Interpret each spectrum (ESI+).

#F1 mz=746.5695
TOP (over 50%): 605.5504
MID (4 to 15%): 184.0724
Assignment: The ion is C41H81NO8P+. Class: Glycerophospholipids. (p = 1.00). tR 7.5 min.
Assigned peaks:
  m/z 605.5504 C39H73O4+
  m/z 184.0724 C5H15NO4P+

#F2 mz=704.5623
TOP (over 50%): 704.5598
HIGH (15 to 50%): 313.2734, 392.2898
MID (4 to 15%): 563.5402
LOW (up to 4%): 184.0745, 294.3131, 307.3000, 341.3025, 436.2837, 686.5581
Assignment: The ion is C39H79NO7P+. Class: Glycerophospholipids. (p = 1.00). tR 7.7 min.
Assigned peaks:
  m/z 704.5598 C39H79NO7P+ precursor
  m/z 563.5402 C37H71O3+
  m/z 436.2837 C21H43NO6P+
  m/z 313.2734 C19H37O3+
  m/z 307.3000 C21H39O+

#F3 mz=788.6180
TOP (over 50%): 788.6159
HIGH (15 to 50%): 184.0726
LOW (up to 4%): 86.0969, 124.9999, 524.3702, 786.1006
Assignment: [M+H]+ of PC 36:1, C44H86NO8P (rule-based lipid annotation). tR 7.4 min.
Assigned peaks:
  m/z 788.6159 C44H87NO8P+ precursor
  m/z 524.3702 C26H55NO7P+
  m/z 184.0726 C5H15NO4P+
  m/z 124.9999 C2H6O4P+

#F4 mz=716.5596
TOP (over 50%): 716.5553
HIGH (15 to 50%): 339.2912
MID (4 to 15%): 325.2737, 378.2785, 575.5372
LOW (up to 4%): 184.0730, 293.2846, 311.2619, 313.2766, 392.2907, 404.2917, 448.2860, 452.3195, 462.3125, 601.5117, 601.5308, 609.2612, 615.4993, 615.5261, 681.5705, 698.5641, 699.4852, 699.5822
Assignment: The ion is C40H79NO7P+. Class: Glycerophospholipids. (p = 1.00). tR 7.5 min.
Assigned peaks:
  m/z 716.5553 C40H79NO7P+ precursor
  m/z 601.5308 C36H74O4P+
  m/z 575.5372 C38H71O3+
  m/z 392.2907 C20H43NO4P+
  m/z 339.2912 C21H39O3+
  m/z 325.2737 C20H37O3+
  m/z 293.2846 C20H37O+
  m/z 184.0730 C5H15NO4P+

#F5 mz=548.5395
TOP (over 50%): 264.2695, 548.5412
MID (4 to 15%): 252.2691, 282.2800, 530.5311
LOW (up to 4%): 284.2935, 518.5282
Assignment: The ion is C36H70NO2+. Class: Sphingolipids. (p = 1.00). tR 7.4 min.
Assigned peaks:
  m/z 548.5412 C36H70NO2+ precursor
  m/z 530.5311 C36H68NO+
  m/z 518.5282 C35H68NO+
  m/z 282.2800 C18H36NO+
  m/z 264.2695 C18H34N+
  m/z 252.2691 C17H34N+

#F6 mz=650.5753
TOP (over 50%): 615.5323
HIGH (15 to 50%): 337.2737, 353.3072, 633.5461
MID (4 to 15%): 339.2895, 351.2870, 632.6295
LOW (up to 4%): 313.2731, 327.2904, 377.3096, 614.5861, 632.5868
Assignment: The ion is C40H76NO5+. Class: Glycerolipids. (p = 1.00). tR 7.9 min.
Assigned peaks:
  m/z 633.5461 C40H73O5+
  m/z 615.5323 C40H71O4+
  m/z 353.3072 C25H39N+•
  m/z 339.2895 C21H39O3+
  m/z 337.2737 C21H37O3+

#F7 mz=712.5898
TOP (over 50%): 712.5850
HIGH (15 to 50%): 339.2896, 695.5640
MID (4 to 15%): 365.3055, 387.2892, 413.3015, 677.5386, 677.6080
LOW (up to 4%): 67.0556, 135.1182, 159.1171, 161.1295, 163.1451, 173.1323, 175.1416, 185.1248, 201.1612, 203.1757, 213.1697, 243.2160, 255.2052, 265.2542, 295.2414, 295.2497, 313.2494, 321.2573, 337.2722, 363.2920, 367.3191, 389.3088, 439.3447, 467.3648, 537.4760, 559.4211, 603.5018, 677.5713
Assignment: C45H78NO5+; most likely C45H74O5 as [M+NH4]+. No structure assigned. Class: Glycerolipids. (p = 0.93). tR 7.8 min.
Assigned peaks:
  m/z 712.5850 C45H78NO5+ precursor
  m/z 695.5640 C45H75O5+
  m/z 387.2892 C25H39O3+
  m/z 365.3055 C23H41O3+
  m/z 339.2896 C21H39O3+
  m/z 337.2722 C21H37O3+
  m/z 321.2573 C24H33+
  m/z 159.1171 C12H15+

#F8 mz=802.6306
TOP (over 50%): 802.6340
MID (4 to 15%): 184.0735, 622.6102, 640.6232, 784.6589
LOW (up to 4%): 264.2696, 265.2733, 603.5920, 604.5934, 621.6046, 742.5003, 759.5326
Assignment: Lipid: PC 37:1 (C45H88NO8P, [M+H]+). tR 7.6 min.
Assigned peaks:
  m/z 802.6340 C45H89NO8P+ precursor
  m/z 640.6232 C40H82NO4+
  m/z 622.6102 C40H80NO3+
  m/z 264.2696 C18H34N+
  m/z 184.0735 C5H15NO4P+

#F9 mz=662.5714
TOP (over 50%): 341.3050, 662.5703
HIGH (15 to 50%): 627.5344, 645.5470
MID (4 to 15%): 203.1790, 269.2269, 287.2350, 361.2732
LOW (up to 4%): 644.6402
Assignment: diacylglycerol; DG 18:0_20:4; C41H72O5; [M+NH4]+. tR 8.1 min.
Assigned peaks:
  m/z 662.5703 C41H76NO5+ precursor
  m/z 645.5470 C41H73O5+
  m/z 627.5344 C41H71O4+
  m/z 361.2732 C23H37O3+
  m/z 341.3050 C21H41O3+
  m/z 269.2269 C20H29+
  m/z 203.1790 C15H23+

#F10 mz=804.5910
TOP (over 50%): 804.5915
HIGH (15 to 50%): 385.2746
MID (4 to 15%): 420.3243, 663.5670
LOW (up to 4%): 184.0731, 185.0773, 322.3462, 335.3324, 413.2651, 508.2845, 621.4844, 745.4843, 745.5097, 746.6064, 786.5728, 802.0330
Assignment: The ion is C47H83NO7P+. Class: Glycerophospholipids. (p = 0.95). tR 7.8 min.
Assigned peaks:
  m/z 804.5915 C47H83NO7P+ precursor
  m/z 508.2845 C27H43NO6P+
  m/z 385.2746 C25H37O3+
  m/z 322.3462 C22H44N+
  m/z 184.0731 C5H15NO4P+

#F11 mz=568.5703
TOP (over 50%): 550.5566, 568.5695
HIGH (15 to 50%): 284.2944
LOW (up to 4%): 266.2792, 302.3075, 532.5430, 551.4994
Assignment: [M+H]+ of Cer 36:0;O2, C36H73NO3; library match, given at the level the spectrum supports. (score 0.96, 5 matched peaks). tR 7.6 min.
Assigned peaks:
  m/z 568.5695 C36H74NO3+ precursor
  m/z 550.5566 C36H72NO2+
  m/z 532.5430 C36H70NO+
  m/z 284.2944 C18H38NO+

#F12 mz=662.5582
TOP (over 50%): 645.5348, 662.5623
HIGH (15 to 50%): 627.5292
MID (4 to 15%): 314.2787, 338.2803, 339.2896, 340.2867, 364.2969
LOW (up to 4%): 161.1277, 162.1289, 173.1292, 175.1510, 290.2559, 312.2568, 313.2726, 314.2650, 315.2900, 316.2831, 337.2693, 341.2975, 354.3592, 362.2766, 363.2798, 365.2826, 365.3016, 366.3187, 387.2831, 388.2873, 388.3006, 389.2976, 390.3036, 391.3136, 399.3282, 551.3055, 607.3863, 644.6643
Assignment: Unknown. tR 7.5 min.

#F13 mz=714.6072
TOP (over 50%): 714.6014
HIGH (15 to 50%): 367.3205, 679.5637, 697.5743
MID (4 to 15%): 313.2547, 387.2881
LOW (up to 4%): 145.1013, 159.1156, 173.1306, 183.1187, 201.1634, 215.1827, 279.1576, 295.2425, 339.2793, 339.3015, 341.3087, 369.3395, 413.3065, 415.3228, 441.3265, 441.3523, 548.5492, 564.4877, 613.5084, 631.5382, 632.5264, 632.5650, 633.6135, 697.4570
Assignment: [M+NH4]+ of DG 20:1_22:5, C45H76O5 (rule-based lipid annotation). Double-bond positions are not determined. tR 8.2 min.
Assigned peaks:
  m/z 714.6014 C45H80NO5+ precursor
  m/z 697.5743 C45H77O5+
  m/z 679.5637 C45H75O4+
  m/z 632.5264 C39H70NO5+
  m/z 413.3065 C27H41O3+
  m/z 387.2881 C25H39O3+
  m/z 367.3205 C23H43O3+
  m/z 295.2425 C22H31+
  m/z 279.1576 C16H23O4+
  m/z 201.1634 C15H21+
  m/z 145.1013 C11H13+

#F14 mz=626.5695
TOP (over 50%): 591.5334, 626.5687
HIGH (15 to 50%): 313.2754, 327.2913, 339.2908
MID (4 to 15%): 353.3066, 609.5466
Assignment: The ion is C38H76NO5+. Class: Glycerolipids. (p = 1.00). tR 8.1 min.
Assigned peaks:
  m/z 626.5687 C38H76NO5+ precursor
  m/z 609.5466 C38H73O5+
  m/z 591.5334 C38H71O4+
  m/z 353.3066 C22H41O3+
  m/z 339.2908 C21H39O3+
  m/z 313.2754 C19H37O3+

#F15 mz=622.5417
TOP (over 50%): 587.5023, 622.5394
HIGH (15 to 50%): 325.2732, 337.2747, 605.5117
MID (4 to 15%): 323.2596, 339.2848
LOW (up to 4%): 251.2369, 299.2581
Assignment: DG 17:1_18:2, C38H68O5, [M+NH4]+; diacylglycerol by its class-specific fragments. tR 7.4 min.
Assigned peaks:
  m/z 622.5394 C38H72NO5+ precursor
  m/z 605.5117 C38H69O5+
  m/z 587.5023 C38H67O4+
  m/z 337.2747 C21H37O3+
  m/z 325.2732 C20H37O3+
  m/z 323.2596 C20H35O3+

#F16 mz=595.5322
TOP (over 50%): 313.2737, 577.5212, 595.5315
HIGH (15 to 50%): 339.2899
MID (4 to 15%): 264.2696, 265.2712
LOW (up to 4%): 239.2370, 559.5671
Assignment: Tentative composition C37H71O5+. tR 7.9 min.
Assigned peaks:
  m/z 595.5315 C37H71O5+ precursor
  m/z 577.5212 C37H69O4+
  m/z 339.2899 C21H39O3+
  m/z 313.2737 C19H37O3+

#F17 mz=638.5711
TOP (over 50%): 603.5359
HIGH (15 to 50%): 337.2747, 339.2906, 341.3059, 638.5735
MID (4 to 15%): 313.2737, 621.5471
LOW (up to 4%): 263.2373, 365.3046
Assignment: [M+NH4]+ of DG 36:2, C39H72O5 (rule-based lipid annotation). Sum composition; the individual chains are not resolved. tR 8.1 min.
Assigned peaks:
  m/z 638.5735 C39H76NO5+ precursor
  m/z 621.5471 C39H73O5+
  m/z 603.5359 C39H71O4+
  m/z 341.3059 C21H41O3+
  m/z 339.2906 C21H39O3+
  m/z 337.2747 C21H37O3+
  m/z 313.2737 C19H37O3+

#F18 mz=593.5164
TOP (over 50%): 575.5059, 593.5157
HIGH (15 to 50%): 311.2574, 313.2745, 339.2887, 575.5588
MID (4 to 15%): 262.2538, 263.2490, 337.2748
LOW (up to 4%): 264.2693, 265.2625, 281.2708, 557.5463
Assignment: C37H69O5+; most likely C37H68O5 as [M+H]+. No structure assigned. (p = 0.95). tR 7.5 min.
Assigned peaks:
  m/z 593.5157 C37H69O5+ precursor
  m/z 575.5059 C37H67O4+
  m/z 339.2887 C21H39O3+
  m/z 337.2748 C21H37O3+
  m/z 313.2745 C19H37O3+
  m/z 311.2574 C19H35O3+

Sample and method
Sample origin: Mus musculus
Sample metadata: method: positive mode; genotype: wild type; material: tibialis anterior skeletal muscle
Dataset: Metabolomics Workbench ST000753 - GNPS - Comparison of the metabolome and lipidome of wild type and mdx/mTR mice
